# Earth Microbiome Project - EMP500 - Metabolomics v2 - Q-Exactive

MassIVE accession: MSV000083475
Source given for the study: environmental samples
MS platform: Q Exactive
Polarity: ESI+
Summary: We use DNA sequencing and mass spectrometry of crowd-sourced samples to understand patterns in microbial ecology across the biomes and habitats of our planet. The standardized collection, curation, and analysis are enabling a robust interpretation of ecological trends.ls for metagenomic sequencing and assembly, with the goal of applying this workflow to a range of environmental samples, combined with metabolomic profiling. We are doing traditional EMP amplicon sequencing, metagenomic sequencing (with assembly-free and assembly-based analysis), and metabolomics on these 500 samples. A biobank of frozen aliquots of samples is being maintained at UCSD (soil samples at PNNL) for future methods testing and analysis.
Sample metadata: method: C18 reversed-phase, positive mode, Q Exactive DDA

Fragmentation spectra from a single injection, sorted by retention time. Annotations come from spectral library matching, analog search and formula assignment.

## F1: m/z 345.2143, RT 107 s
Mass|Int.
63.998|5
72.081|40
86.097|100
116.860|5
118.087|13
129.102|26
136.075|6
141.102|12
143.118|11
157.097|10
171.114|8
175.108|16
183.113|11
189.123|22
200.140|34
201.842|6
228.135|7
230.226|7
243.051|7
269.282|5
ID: C15H29N4O5+; most likely C15H28N4O5 as [M+H]+. No structure assigned. Likely class: Polypeptides.
Assigned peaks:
  228.135 = C10H18N3O3+
  200.140 = C9H18N3O2+
  189.123 = C8H17N2O3+
  183.113 = C9H15N2O2+
  175.108 = C7H15N2O3+
  157.097 = C7H13N2O2+
  143.118 = C7H15N2O+
  141.102 = C7H13N2O+
  136.075 = C8H10NO+
  129.102 = C6H13N2O+
  118.087 = C5H12NO2+
  86.097 = C5H12N+
  72.081 = C4H10N+
Candidates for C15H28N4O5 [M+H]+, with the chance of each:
  0.07 CCC(C)C(NC(=O)CN)C(=O)NC(C(=O)NCC(=O)O)C(C)C (in silico)
  0.06 CCC(C)C(N)C(=O)NCC(=O)NC(C(=O)NCC(=O)O)C(C)C (in silico)
  0.87 none of these

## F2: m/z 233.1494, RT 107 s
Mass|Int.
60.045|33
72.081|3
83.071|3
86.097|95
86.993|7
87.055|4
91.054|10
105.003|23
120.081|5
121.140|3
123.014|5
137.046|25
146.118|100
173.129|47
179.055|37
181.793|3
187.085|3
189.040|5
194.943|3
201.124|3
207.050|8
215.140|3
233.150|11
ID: C10H21N2O4+; most likely C10H20N2O4 as [M+H]+. No structure assigned.
Assigned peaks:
  233.150 = C10H21N2O4+ (precursor)
  173.129 = C8H17N2O2+
  146.118 = C7H16NO2+
  120.081 = C8H10N+
  91.054 = C7H7+
  87.055 = C3H7N2O+
  86.097 = C5H12N+
  60.045 = C2H6NO+
Candidates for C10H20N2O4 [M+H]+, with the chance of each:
  0.12 CCC(C)C(NC(=O)C(N)CO)C(=O)OC (in silico)
  0.88 none of these

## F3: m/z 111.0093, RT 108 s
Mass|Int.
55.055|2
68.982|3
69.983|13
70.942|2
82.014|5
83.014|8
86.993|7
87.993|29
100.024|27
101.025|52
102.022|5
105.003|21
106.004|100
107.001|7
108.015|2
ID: Unassigned.

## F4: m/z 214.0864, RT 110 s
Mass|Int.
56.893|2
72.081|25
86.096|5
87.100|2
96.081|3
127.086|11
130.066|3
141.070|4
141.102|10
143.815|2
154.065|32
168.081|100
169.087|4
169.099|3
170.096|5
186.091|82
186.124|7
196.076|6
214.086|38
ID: Composition C13H12NO2+; not identified further.
Assigned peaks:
  214.086 = C13H12NO2+ (precursor)
  196.076 = C13H10NO+
  186.091 = C12H12NO+
  170.096 = C12H12N+
  168.081 = C12H10N+
  154.065 = C11H8N+

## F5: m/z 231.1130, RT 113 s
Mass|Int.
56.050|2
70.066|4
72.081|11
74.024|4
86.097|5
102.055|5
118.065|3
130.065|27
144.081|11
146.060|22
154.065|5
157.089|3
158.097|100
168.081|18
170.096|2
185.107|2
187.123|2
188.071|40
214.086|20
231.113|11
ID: Putatively Tetrahydroharman-3-carboxylic acid (C13H14N2O2, [M+H]+): OC(=O)C1Cc2c([nH]c3ccccc23)C(C)N1.
Assigned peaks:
  231.113 = C13H15N2O2+ (precursor)
  214.086 = C13H12NO2+
  188.071 = C11H10NO2+
  187.123 = C12H15N2+
  185.107 = C12H13N2+
  170.096 = C12H12N+
  168.081 = C12H10N+
  158.097 = C11H12N+
  154.065 = C11H8N+
  146.060 = C9H8NO+
  144.081 = C10H10N+
  130.065 = C9H8N+ indolylmethyl (quinolinium)
  118.065 = C8H8N+
  102.055 = C4H8NO2+
  74.024 = C2H4NO2+
  56.050 = C3H6N+

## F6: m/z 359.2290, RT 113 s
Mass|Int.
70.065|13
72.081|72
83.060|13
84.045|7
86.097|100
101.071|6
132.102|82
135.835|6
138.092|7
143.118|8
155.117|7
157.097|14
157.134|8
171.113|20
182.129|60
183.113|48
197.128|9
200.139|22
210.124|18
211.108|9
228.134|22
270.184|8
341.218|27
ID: C16H31N4O5+; most likely C16H30N4O5 as [M+H]+. No structure assigned.
Assigned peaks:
  341.218 = C16H29N4O4+
  228.134 = C10H18N3O3+
  211.108 = C10H15N2O3+
  210.124 = C10H16N3O2+
  200.139 = C9H18N3O2+
  197.128 = C10H17N2O2+
  183.113 = C9H15N2O2+
  182.129 = C9H16N3O+
  171.113 = C8H15N2O2+
  157.134 = C8H17N2O+
  157.097 = C7H13N2O2+
  155.117 = C8H15N2O+
  143.118 = C7H15N2O+
  132.102 = C6H14NO2+
  101.071 = C4H9N2O+
  86.097 = C5H12N+
  84.045 = C4H6NO+
  83.060 = C4H7N2+
  72.081 = C4H10N+
  70.065 = C4H8N+

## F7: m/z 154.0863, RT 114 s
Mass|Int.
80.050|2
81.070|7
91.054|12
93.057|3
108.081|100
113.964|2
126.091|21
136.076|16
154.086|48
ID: Composition C8H12NO2+; not identified further.
Assigned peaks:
  154.086 = C8H12NO2+ (precursor)
  136.076 = C8H10NO+
  126.091 = C7H12NO+
  108.081 = C7H10N+
  91.054 = C7H7+
  81.070 = C6H9+

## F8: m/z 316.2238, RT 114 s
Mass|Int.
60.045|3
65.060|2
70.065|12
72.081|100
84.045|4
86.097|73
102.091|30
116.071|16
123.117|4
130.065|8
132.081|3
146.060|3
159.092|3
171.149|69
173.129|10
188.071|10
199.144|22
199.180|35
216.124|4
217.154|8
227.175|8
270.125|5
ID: C15H30N3O4+; most likely C15H29N3O4 as [M+H]+. No structure assigned.
Assigned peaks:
  227.175 = C12H23N2O2+
  217.154 = C10H21N2O3+
  216.124 = C10H18NO4+
  199.180 = C11H23N2O+
  199.144 = C10H19N2O2+
  173.129 = C8H17N2O2+
  171.149 = C9H19N2O+
  130.065 = C9H8N+
  123.117 = C9H15+
  116.071 = C5H10NO2+
  102.091 = C5H12NO+
  86.097 = C5H12N+
  84.045 = C4H6NO+
  72.081 = C4H10N+
  70.065 = C4H8N+

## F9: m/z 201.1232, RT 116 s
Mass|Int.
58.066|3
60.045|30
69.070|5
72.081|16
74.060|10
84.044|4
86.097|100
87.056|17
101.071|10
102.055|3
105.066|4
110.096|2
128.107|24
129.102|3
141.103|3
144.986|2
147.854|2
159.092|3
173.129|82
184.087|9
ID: Composition C9H17N2O3+; not identified further. Likely class: Carboxylic acids and derivatives. Possibly formed in the source.
Assigned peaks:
  173.129 = C8H17N2O2+
  128.107 = C7H14NO+
  105.066 = C3H9N2O2+
  101.071 = C4H9N2O+
  87.056 = C3H7N2O+
  86.097 = C5H12N+
  84.044 = C4H6NO+
  74.060 = C3H8NO+
  72.081 = C4H10N+
  69.070 = C5H9+
  60.045 = C2H6NO+

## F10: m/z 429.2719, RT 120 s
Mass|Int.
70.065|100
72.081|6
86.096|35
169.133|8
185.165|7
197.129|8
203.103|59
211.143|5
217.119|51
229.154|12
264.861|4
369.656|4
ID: C20H37N4O6+; most likely C20H36N4O6 as [M+H]+. No structure assigned.
Assigned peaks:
  229.154 = C11H21N2O3+
  217.119 = C9H17N2O4+
  211.143 = C11H19N2O2+
  203.103 = C8H15N2O4+
  197.129 = C10H17N2O2+
  185.165 = C10H21N2O+
  169.133 = C9H17N2O+
  86.096 = C5H12N+
  72.081 = C4H10N+
  70.065 = C4H8N+

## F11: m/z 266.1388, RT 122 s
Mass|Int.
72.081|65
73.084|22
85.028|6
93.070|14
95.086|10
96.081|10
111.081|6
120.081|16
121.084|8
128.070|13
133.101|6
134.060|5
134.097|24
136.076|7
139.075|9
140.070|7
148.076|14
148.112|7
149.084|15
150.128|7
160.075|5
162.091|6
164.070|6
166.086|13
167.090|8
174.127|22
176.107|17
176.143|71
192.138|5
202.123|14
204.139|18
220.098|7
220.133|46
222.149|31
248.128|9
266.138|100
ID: Composition C14H20NO4+; not identified further.
Assigned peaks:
  266.138 = C14H20NO4+ (precursor)
  248.128 = C14H18NO3+
  222.149 = C13H20NO2+
  220.133 = C13H18NO2+
  220.098 = C12H14NO3+
  204.139 = C13H18NO+
  202.123 = C13H16NO+
  192.138 = C12H18NO+
  176.143 = C12H18N+
  176.107 = C11H14NO+
  174.127 = C12H16N+
  166.086 = C9H12NO2+
  162.091 = C10H12NO+
  160.075 = C10H10NO+
  150.128 = C10H16N+
  149.084 = C9H11NO+•
  148.112 = C10H14N+
  148.076 = C9H10NO+
  140.070 = C7H10NO2+
  139.075 = C8H11O2+
  136.076 = C8H10NO+
  134.097 = C9H12N+
  134.060 = C8H8NO+
  133.101 = C10H13+
  128.070 = C6H10NO2+
  120.081 = C8H10N+
  111.081 = C7H11O+
  96.081 = C6H10N+
  95.086 = C7H11+
  93.070 = C7H9+
  85.028 = C4H5O2+
  72.081 = C4H10N+

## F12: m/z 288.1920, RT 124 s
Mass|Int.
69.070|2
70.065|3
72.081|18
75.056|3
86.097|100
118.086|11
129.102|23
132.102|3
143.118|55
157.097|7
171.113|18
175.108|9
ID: C13H26N3O4+; most likely C13H25N3O4 as [M+H]+. No structure assigned.
Assigned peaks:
  175.108 = C7H15N2O3+
  171.113 = C8H15N2O2+
  157.097 = C7H13N2O2+
  143.118 = C7H15N2O+
  129.102 = C6H13N2O+
  118.086 = C5H12NO2+
  86.097 = C5H12N+
  72.081 = C4H10N+
Candidates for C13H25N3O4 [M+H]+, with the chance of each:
  0.23 Gly-Ile-Val, CCC(C)C(NC(=O)CN)C(=O)NC(C(=O)O)C(C)C
  0.07 Gly-Leu-Val, CC(C)CC(NC(=O)CN)C(=O)NC(C(=O)O)C(C)C
  0.70 none of these

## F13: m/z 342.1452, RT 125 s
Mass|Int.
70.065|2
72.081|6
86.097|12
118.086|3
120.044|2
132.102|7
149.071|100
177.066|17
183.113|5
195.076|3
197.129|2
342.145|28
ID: Ion formula probably C18H20N3O4+.
Assigned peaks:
  342.145 = C18H20N3O4+ (precursor)
  183.113 = C9H15N2O2+
  177.066 = C9H9N2O2+
  149.071 = C8H9N2O+
  132.102 = C6H14NO2+
  86.097 = C5H12N+
  72.081 = C4H10N+

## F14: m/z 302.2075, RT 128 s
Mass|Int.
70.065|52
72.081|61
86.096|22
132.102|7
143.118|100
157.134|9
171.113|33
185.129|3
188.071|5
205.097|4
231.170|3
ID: C14H28N3O4+; most likely C14H27N3O4 as [M+H]+. No structure assigned.
Assigned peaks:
  171.113 = C8H15N2O2+
  157.134 = C8H17N2O+
  143.118 = C7H15N2O+
  132.102 = C6H14NO2+
  86.096 = C5H12N+
  72.081 = C4H10N+
  70.065 = C4H8N+
Candidates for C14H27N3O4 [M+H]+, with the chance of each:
  0.18 Ala-Val-Ile, CCC(C)C(NC(=O)C(NC(=O)C(C)N)C(C)C)C(=O)O
  0.12 Ala-Val-Leu, CC(C)CC(NC(=O)C(NC(=O)C(C)N)C(C)C)C(=O)O
  0.70 none of these

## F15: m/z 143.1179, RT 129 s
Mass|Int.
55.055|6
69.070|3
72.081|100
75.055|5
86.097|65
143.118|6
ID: Composition C7H15N2O+; not identified further. Likely class: Carboxylic acids and derivatives. Possibly formed in the source.
Assigned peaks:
  143.118 = C7H15N2O+ (precursor)
  86.097 = C5H12N+
  75.055 = C2H7N2O+
  72.081 = C4H10N+
  55.055 = C4H7+

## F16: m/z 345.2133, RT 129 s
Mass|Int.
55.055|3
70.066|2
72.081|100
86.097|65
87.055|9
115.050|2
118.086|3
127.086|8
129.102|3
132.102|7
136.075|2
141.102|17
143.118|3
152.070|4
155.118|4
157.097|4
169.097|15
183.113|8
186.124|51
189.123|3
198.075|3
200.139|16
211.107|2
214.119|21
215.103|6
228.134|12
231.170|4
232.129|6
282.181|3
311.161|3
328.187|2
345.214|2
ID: C15H29N4O5+; most likely C15H28N4O5 as [M+H]+. No structure assigned. Likely class: Polypeptides.
Assigned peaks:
  345.214 = C15H29N4O5+ (precursor)
  232.129 = C9H18N3O4+
  228.134 = C10H18N3O3+
  215.103 = C9H15N2O4+
  214.119 = C9H16N3O3+
  200.139 = C9H18N3O2+
  186.124 = C8H16N3O2+
  183.113 = C9H15N2O2+
  169.097 = C8H13N2O2+
  152.070 = C8H10NO2+
  141.102 = C7H13N2O+
  132.102 = C6H14NO2+
  127.086 = C6H11N2O+
  87.055 = C3H7N2O+
  86.097 = C5H12N+
  72.081 = C4H10N+
Candidates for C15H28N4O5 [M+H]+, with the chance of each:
  0.17 Val-Asn-Ile, CCC(C)C(NC(=O)C(CC(N)=O)NC(=O)C(N)C(C)C)C(=O)O
  0.14 Val-Asn-Leu, CC(C)CC(NC(=O)C(CC(N)=O)NC(=O)C(N)C(C)C)C(=O)O
  0.69 none of these

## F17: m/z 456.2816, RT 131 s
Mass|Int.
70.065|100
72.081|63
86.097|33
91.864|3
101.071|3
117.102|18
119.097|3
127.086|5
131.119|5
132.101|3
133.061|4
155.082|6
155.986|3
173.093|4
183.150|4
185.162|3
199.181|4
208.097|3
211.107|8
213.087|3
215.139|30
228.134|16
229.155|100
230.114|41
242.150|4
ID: Composition C21H38N5O6+; not identified further.
Assigned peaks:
  230.114 = C9H16N3O4+
  229.155 = C11H21N2O3+
  228.134 = C10H18N3O3+
  215.139 = C10H19N2O3+
  211.107 = C10H15N2O3+
  199.181 = C11H23N2O+
  183.150 = C10H19N2O+
  155.082 = C7H11N2O2+
  131.119 = C6H15N2O+
  127.086 = C6H11N2O+
  117.102 = C5H13N2O+
  86.097 = C5H12N+
  72.081 = C4H10N+
  70.065 = C4H8N+

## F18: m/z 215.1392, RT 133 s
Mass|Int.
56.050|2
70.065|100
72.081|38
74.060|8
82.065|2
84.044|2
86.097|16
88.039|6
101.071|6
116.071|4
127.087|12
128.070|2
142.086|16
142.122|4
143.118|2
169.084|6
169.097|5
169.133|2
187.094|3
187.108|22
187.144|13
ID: Composition C10H19N2O3+; not identified further.
Assigned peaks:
  187.144 = C9H19N2O2+
  187.108 = C8H15N2O3+
  169.097 = C8H13N2O2+
  142.086 = C7H12NO2+
  127.087 = C6H11N2O+
  116.071 = C5H10NO2+
  101.071 = C4H9N2O+
  88.039 = C3H6NO2+
  86.097 = C5H12N+
  74.060 = C3H8NO+
  72.081 = C4H10N+
  70.065 = C4H8N+
